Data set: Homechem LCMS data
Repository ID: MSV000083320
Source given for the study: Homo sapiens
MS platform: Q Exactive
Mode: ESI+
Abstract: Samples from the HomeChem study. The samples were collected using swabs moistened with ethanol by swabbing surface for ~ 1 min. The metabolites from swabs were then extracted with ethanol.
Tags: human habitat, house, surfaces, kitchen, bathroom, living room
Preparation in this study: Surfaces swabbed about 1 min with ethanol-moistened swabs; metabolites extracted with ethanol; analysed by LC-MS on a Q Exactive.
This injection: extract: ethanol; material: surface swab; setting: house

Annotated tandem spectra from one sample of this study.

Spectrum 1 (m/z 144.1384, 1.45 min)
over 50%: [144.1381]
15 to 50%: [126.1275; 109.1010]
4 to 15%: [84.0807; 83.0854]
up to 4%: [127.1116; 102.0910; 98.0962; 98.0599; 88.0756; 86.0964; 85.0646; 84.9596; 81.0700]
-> Likely formula C8H17NO ([M+H]+, ion C8H18NO+). Confidence 0.74.
Assigned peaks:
- m/z 144.1381 precursor
- m/z 126.1275 C8H16N+ loss of H2O
- m/z 109.1010 C8H13+ loss of H2O + NH3
- m/z 98.0962 C6H12N+ loss of C2H6O
- m/z 84.0807 C5H10N+ loss of C3H8O
- m/z 83.0854 C6H11+ loss of C2H7NO
- m/z 81.0700 C6H9+ loss of C2H9NO

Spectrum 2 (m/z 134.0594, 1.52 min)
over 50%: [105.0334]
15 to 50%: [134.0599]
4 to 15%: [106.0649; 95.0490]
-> Composition C8H8NO+; not identified further. Confidence 1.00.
Chance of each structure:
- N-methylidenebenzamide, C=NC(=O)c1ccccc1 as [M+H]+ 13%
- 2-imino-1-phenylethanone, N=CC(=O)c1ccccc1 as [M+H]+ 7%
- N-(hydroxymethyl)benzamide, O=C(NCO)c1ccccc1 as [M+H-H2O]+ 3%
- none of these 77%
Assigned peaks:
- m/z 134.0599 precursor
- m/z 106.0649 C7H8N+ loss of CO
- m/z 105.0334 C7H5O+ loss of CH3N
- m/z 95.0490 C6H7O+ loss of C2HN

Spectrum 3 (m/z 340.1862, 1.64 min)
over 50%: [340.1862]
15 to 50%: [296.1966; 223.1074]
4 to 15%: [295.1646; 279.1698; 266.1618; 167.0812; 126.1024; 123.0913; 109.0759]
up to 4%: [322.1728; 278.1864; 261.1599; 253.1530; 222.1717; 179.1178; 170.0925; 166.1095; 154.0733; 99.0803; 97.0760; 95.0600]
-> Tentative composition C16H26N3O5+. Confidence 0.87.
Assigned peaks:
- m/z 340.1862 precursor
- m/z 296.1966 C15H26N3O3+ loss of CO2
- m/z 295.1646 C15H23N2O4+ loss of CH3NO
- m/z 279.1698 C15H23N2O3+ loss of CH3NO2
- m/z 278.1864 C15H24N3O2+ loss of CH2O3
- m/z 266.1618 C14H22N2O3+•
- m/z 261.1599 C15H21N2O2+ loss of CH5NO3
- m/z 253.1530 C13H21N2O3+ loss of C3H5NO2
- m/z 223.1074 C11H15N2O3+
- m/z 222.1717 C13H22N2O+•
- m/z 179.1178 C10H15N2O+
- m/z 170.0925 C7H12N3O2+
- m/z 167.0812 C8H11N2O2+
- m/z 166.1095 C9H14N2O+•
- m/z 154.0733 C7H10N2O2+•
- m/z 126.1024 C6H12N3+
- m/z 123.0913 C7H11N2+
- m/z 109.0759 C6H9N2+
- m/z 99.0803 C6H11O+
- m/z 97.0760 C5H9N2+
- m/z 95.0600 C5H7N2+

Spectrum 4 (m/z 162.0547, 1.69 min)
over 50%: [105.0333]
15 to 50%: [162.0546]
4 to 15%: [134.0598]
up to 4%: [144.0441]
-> Composition C9H8NO2+; not identified further. Confidence 0.99.
Chance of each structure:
- 2-phenyloxazol-5(4H)-one, O=C1CN=C(c2ccccc2)O1 as [M+H]+ 17%
- Hippuric acid, O=C(O)CNC(=O)c1ccccc1 as [M+H-H2O]+ 5%
- none of these 78%
Assigned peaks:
- m/z 162.0546 precursor
- m/z 134.0598 C8H8NO+ loss of CO
- m/z 105.0333 C7H5O+ loss of C2H3NO

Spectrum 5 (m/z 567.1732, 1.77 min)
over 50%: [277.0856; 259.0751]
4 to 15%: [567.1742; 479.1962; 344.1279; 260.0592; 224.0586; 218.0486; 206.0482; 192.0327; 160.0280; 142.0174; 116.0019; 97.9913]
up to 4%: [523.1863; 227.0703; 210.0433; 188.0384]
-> Not annotated.

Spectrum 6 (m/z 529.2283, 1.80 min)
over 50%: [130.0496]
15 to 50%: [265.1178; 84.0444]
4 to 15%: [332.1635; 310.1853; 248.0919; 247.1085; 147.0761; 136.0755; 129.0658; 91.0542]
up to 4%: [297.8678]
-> Composition C26H33N4O8+; not identified further. Likely class: Carboxylic acids and derivatives. Confidence 1.00.
Chance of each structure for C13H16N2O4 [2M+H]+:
- Phenylacetylglutamine, NC(=O)CCC(NC(=O)Cc1ccccc1)C(=O)O 30%
- none of these 70%
Assigned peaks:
- m/z 332.1635 C22H22NO2+
- m/z 265.1178 C13H17N2O4+
- m/z 248.0919 C13H14NO4+
- m/z 247.1085 C13H15N2O3+
- m/z 147.0761 C5H11N2O3+
- m/z 136.0755 C8H10NO+
- m/z 130.0496 C5H8NO3+
- m/z 129.0658 C5H9N2O2+
- m/z 91.0542 C7H7+
- m/z 84.0444 C4H6NO+

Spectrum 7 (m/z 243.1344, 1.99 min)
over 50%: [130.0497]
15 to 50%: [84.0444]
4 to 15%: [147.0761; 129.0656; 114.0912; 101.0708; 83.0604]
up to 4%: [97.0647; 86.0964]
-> Likely formula C11H18N2O4 ([M+H]+, ion C11H19N2O4+). Likely class: Carboxylic acids and derivatives. Confidence 0.74.
Assigned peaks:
- m/z 147.0761 C5H11N2O3+ loss of C6H8O
- m/z 130.0497 C5H8NO3+
- m/z 129.0656 C5H9N2O2+
- m/z 114.0912 C6H12NO+
- m/z 101.0708 C4H9N2O+
- m/z 84.0444 C4H6NO+
- m/z 83.0604 C4H7N2+

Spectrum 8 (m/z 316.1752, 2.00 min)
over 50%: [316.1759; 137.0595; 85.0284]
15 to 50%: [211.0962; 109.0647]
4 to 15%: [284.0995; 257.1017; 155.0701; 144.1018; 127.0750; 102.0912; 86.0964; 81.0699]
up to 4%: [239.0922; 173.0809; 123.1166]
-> acylcarnitine; CAR 8:2;O2; C15H25NO6; [M+H]+. The places of the oxygens and of any double bond are not determined.
Assigned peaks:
- m/z 316.1759 precursor
- m/z 257.1017 C12H17O6+ loss of C3H9N
- m/z 211.0962 C11H15O4+
- m/z 155.0701 C8H11O3+
- m/z 144.1018 C7H14NO2+
- m/z 137.0595 C8H9O2+
- m/z 127.0750 C7H11O2+
- m/z 109.0647 C7H9O+
- m/z 102.0912 C5H12NO+
- m/z 86.0964 C5H12N+
- m/z 85.0284 C4H5O2+
- m/z 81.0699 C6H9+

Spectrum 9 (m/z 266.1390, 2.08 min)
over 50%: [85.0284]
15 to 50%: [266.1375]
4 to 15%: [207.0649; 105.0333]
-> Level 2: Benzoyl-carnitine | C14H20NO4 | [M]+ | C[N+](C)(C)CC(CC(=O)O)OC(=O)c1ccccc1.
Assigned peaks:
- m/z 266.1375 precursor
- m/z 207.0649 C11H11O4+ loss of C3H9N
- m/z 105.0333 C7H5O+ benzoyl
- m/z 85.0284 C4H5O2+ acylcarnitine marker

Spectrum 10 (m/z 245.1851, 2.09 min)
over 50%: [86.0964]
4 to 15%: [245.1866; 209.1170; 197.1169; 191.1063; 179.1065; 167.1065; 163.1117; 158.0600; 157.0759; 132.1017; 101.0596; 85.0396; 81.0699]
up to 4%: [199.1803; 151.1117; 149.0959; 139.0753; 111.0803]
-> Likely formula C12H24N2O3 ([M+H]+, ion C12H25N2O3+). Likely class: Carboxylic acids and derivatives. Confidence 0.96.
Chance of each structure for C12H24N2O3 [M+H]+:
- Leucylleucine, CC(C)CC(N)C(=O)NC(CC(C)C)C(=O)O 8%
- H-Leu-Ile-OH, CCC(C)C(NC(=O)C(N)CC(C)C)C(=O)O 4%
- Isoleucylisoleucine, CCC(C)C(N)C(=O)NC(C(=O)O)C(C)CC 3%
- none of these 85%
Assigned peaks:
- m/z 245.1866 precursor
- m/z 167.1065 C10H15O2+ loss of C2H10N2O
- m/z 163.1117 C11H15O+ loss of CH10N2O2
- m/z 132.1017 C6H14NO2+
- m/z 101.0596 C5H9O2+
- m/z 86.0964 C5H12N+
- m/z 85.0396 C3H5N2O+
- m/z 81.0699 C6H9+

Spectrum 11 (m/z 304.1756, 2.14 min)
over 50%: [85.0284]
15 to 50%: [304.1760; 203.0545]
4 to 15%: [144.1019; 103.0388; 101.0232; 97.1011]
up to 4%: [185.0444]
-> Fragments are those of a acylcarnitine. Mass fits CAR 7:1;O2, C14H25NO6, as [M+H]+.
Assigned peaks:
- m/z 304.1760 precursor
- m/z 203.0545 C8H11O6+
- m/z 144.1019 C7H14NO2+
- m/z 103.0388 C4H7O3+
- m/z 101.0232 C4H5O3+
- m/z 97.1011 C7H13+
- m/z 85.0284 C4H5O2+

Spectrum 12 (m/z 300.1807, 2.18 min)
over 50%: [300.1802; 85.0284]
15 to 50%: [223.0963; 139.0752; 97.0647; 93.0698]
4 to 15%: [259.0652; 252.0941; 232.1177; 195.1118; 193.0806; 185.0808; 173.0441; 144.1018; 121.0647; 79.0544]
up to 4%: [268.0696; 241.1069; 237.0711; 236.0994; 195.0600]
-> Lipid: CAR 8:2;O (C15H25NO5, [M+H]+).
Assigned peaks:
- m/z 300.1802 precursor
- m/z 241.1069 C12H17O5+ loss of C3H9N
- m/z 232.1177 C10H18NO5+ loss of C5H8
- m/z 223.0963 C12H15O4+ loss of C3H11NO
- m/z 185.0808 C9H13O4+
- m/z 173.0441 C7H9O5+
- m/z 144.1018 C7H14NO2+
- m/z 139.0752 C8H11O2+
- m/z 121.0647 C8H9O+
- m/z 97.0647 C6H9O+
- m/z 93.0698 C7H9+
- m/z 85.0284 C4H5O2+
- m/z 79.0544 C6H7+
